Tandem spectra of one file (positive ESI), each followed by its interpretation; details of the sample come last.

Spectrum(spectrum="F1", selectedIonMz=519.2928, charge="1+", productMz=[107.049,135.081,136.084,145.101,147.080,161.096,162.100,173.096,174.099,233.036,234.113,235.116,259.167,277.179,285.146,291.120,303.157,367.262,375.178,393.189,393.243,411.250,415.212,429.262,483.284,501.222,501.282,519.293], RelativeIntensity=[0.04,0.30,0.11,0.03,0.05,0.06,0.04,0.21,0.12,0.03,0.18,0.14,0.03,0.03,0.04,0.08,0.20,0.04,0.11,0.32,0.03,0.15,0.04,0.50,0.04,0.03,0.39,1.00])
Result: Likely formula C27H44O8 ([M+Na]+, ion C27H44NaO8+). Eluted at 18.4 min.

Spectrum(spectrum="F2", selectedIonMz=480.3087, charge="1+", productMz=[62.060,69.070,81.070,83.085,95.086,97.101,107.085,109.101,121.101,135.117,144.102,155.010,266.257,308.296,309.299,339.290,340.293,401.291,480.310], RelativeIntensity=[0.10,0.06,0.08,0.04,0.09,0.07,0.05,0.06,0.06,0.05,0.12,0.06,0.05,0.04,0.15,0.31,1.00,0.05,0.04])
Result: Lipid: LPE 18:1 (C23H46NO7P, [M+H]+). Eluted at 18.5 min.

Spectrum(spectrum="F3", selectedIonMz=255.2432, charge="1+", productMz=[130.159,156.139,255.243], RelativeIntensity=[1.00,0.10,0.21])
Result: Likely formula C15H30N2O ([M+H]+, ion C15H31N2O+). Likely class: Organic carbonic acids and derivatives. Eluted at 18.5 min.
Chance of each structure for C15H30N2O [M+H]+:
  1,1-dibutyl-3-cyclohexylurea, CCCCN(CCCC)C(=O)NC1CCCCC1: 0.32
  3-cyclohexyl-1,1-bis(2-methylpropyl)urea, CC(C)CN(CC(C)C)C(=O)NC1CCCCC1: 0.17
  other: 0.51

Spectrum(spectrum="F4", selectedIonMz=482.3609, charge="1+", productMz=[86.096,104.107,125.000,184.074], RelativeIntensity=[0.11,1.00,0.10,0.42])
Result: [M+H]+ of LPC O-16:0, C24H52NO6P; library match, given at the level the spectrum supports. Belongs to ether lysophosphatidylcholine. Eluted at 18.5 min.

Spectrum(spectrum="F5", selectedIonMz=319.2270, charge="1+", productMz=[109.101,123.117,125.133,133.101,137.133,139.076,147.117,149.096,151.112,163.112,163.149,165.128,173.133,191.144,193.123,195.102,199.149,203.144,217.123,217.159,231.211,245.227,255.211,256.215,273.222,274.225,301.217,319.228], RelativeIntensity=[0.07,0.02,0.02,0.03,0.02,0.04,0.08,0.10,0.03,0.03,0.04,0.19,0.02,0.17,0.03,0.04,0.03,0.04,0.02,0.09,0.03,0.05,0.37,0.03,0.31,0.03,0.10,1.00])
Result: Level 3: related to the [M+H-H2O]+ ion of 7-hydroxy-1,4a-dimethyl-9-oxo-7-propan-2-yl-2,3,4,4b,5,6,10,10a-octahydrophenanthrene-1-carboxylic acid, CC(C)C1(O)C=C2C(=O)CC3C(C)(C(=O)O)CCCC3(C)C2CC1, with +H2 (+2.0157 Da). Ion formula C20H31O3+. Most simply two more hydrogens (a reduced form), position undetermined. The formula is firmer than the structure. Eluted at 18.6 min.

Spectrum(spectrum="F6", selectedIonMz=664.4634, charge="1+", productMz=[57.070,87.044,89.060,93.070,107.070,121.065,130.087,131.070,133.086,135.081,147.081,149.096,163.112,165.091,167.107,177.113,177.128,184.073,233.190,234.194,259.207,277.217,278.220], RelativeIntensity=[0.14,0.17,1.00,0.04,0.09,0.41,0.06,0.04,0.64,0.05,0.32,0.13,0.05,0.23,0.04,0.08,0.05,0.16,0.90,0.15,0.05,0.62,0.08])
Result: Likely formula C34H62O11 ([M+NH4]+, ion C34H66NO11+). Eluted at 18.7 min.
Chance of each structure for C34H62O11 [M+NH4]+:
  Oxtoxynol-10, CC(C)(C)CC(C)(C)c1ccc(OCCOCCOCCOCCOCCOCCOCCOCCOCCOCCO)cc1: 0.48
  CCCCCCCCc1ccc(OCCOCCOCCOCCOCCOCCOCCOCCOCCOCCO)cc1: 0.10
  other: 0.42

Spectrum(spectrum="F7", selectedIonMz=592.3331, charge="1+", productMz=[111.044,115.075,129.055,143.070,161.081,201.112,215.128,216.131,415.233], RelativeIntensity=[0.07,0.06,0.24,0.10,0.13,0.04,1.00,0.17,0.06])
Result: Likely formula C28H46O12 ([M+NH4]+, ion C28H50NO12+). Eluted at 18.7 min.

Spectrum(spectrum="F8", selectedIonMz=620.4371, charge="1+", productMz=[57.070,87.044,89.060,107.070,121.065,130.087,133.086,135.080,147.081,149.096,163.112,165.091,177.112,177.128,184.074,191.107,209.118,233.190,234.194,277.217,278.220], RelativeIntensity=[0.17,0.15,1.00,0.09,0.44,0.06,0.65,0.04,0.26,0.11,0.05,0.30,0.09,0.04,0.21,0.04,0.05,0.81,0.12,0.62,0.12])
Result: Ion formula C32H62NO10+; adduct and structure open. Eluted at 18.7 min.

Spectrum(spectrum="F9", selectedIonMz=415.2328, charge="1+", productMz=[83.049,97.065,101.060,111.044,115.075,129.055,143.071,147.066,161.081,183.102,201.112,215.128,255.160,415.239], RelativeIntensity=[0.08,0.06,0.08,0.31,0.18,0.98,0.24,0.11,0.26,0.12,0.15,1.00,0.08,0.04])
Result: Ion formula C21H35O8+; adduct and structure open. Eluted at 18.7 min.

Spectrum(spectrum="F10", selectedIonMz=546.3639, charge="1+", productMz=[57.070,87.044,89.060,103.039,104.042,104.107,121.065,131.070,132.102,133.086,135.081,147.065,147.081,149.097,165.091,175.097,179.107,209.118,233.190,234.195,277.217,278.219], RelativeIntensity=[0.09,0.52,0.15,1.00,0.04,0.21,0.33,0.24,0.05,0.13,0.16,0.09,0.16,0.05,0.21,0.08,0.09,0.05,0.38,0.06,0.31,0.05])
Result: Ion formula C28H52NO9+; adduct and structure open. Eluted at 18.8 min.

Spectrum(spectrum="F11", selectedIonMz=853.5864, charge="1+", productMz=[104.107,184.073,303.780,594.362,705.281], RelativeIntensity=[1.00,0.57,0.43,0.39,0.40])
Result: Unknown. Eluted at 18.9 min.

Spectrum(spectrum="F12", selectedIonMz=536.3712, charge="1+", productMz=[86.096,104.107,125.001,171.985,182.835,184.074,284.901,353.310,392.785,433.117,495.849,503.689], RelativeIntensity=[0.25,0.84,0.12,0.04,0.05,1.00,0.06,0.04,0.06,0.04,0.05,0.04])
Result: lysophosphatidylcholine; LPC 19:1; C27H54NO7P; [M+H]+. Eluted at 19.0 min.

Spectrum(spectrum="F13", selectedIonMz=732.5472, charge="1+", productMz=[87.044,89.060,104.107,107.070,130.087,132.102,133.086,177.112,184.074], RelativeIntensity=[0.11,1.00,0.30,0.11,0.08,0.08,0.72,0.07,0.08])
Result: Ion formula C36H78NO13+; adduct and structure open. Likely class: Organooxygen compounds. Eluted at 19.0 min.

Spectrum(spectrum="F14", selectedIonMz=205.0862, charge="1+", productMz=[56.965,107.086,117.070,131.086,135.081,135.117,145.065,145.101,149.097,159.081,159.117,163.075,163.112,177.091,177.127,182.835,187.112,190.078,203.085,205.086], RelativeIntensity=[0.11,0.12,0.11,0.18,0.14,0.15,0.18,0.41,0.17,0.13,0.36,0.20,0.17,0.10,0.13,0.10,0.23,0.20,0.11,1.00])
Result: Ion formula C12H13O3+; adduct and structure open. Eluted at 19.3 min.

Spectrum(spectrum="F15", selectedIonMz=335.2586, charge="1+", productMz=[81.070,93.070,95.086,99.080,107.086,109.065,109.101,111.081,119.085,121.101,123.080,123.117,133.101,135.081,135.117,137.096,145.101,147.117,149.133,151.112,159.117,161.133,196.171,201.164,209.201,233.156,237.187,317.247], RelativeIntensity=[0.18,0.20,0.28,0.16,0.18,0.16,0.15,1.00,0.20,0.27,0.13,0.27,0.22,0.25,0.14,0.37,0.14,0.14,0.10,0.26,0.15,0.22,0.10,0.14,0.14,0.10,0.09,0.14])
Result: Ion formula C21H35O3+; adduct and structure open. Eluted at 19.3 min.

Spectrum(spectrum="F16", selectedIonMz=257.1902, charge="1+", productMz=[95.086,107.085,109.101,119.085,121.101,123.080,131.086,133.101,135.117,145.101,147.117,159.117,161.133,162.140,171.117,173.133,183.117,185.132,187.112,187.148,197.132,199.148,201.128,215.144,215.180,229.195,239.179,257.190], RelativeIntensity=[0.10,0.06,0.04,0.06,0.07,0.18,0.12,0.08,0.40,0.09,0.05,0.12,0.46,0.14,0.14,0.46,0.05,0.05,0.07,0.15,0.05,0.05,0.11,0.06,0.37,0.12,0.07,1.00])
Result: Ion formula C18H25O+; adduct and structure open. Eluted at 19.4 min.

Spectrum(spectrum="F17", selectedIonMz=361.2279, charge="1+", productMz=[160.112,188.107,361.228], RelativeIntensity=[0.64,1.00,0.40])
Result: Likely formula C24H28N2O ([M+H]+, ion C24H29N2O+). Eluted at 19.4 min.
Chance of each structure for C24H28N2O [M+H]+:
  CN1C(=CC2C(=O)C(C)(C)c3ccccc3N2C)C(C)(C)c2ccccc21: 0.26
  CN1C2=CC3(OC2C(C)(C)c2ccccc21)N(C)c1ccccc1C3(C)C: 0.11
  CN(C)c1ccc(C=C2CCCC(=Cc3ccc(N(C)C)cc3)C2=O)cc1: 0.05
  other: 0.58

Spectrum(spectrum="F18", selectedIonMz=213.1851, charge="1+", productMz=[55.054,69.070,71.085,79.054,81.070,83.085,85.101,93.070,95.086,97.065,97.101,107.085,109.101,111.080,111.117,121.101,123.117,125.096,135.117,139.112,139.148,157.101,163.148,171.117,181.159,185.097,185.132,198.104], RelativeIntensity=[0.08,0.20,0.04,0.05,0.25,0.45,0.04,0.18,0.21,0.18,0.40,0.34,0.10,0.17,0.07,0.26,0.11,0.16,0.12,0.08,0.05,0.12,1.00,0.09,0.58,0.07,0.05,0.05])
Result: Level 3: related to the [M+H-H2O]+ ion of 3-hydroxylauric acid, CCCCCCCCCC(O)CC(=O)O, with +CH2 (+14.0157 Da). Ion formula C13H25O2+. Likely change: one more CH2 (methylated form or homolog). Eluted at 19.4 min.

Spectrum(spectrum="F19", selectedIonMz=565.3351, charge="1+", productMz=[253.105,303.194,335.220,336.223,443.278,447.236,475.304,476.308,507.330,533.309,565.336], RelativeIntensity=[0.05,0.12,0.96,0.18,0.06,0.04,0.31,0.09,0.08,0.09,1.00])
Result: Likely formula C29H50O9 ([M+Na]+, ion C29H50NaO9+). Eluted at 19.4 min.

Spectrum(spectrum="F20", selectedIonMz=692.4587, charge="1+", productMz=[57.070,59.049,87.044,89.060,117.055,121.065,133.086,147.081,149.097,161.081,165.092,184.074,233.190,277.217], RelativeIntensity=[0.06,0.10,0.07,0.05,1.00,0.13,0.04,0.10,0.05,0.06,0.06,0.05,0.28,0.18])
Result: Likely formula C35H62O12 ([M+NH4]+, ion C35H66NO12+). Likely class: Benzene and substituted derivatives. Eluted at 19.5 min.
Chance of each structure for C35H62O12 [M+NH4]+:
  COC(=O)COCCOCCOCCOCCOCCOCCOCCOCCOCCOc1ccc(C(C)(C)CC(C)(C)C)cc1 (in silico): 0.20
  CCCCCCCCc1ccc(OCCOCCOCCOCCOCCOCCOCCOCCOCCOCC(=O)OC)cc1: 0.06
  other: 0.74

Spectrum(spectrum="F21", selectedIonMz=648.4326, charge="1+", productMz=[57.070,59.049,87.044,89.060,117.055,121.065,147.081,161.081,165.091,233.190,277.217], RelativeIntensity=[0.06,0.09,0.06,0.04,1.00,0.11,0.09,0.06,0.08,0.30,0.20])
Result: Likely formula C33H58O11 ([M+NH4]+, ion C33H62NO11+). Likely class: Benzene and substituted derivatives. Eluted at 19.6 min.
Chance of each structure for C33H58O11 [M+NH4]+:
  COC(=O)COCCOCCOCCOCCOCCOCCOCCOCCOc1ccc(C(C)(C)CC(C)(C)C)cc1 (in silico): 0.19
  CCCCCCCCc1ccc(OCCOCCOCCOCCOCCOCCOCCOCCOCC(=O)OC)cc1: 0.04
  other: 0.77

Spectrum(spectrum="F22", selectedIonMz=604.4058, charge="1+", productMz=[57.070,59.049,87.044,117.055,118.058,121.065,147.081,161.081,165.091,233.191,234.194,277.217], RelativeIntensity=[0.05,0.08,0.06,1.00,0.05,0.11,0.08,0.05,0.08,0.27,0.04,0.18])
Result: Likely formula C31H54O10 ([M+NH4]+, ion C31H58NO10+). Likely class: Benzene and substituted derivatives. Eluted at 19.6 min.
Chance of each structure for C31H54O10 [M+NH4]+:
  COC(=O)COCCOCCOCCOCCOCCOCCOCCOc1ccc(C(C)(C)CC(C)(C)C)cc1 (in silico): 0.17
  CCCCCCCCc1ccc(OCCOCCOCCOCCOCCOCCOCCOCC(=O)OC)cc1: 0.10
  other: 0.73

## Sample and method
Source given for the study: environmental samples
Mass spectrometer: Q Exactive
Preparation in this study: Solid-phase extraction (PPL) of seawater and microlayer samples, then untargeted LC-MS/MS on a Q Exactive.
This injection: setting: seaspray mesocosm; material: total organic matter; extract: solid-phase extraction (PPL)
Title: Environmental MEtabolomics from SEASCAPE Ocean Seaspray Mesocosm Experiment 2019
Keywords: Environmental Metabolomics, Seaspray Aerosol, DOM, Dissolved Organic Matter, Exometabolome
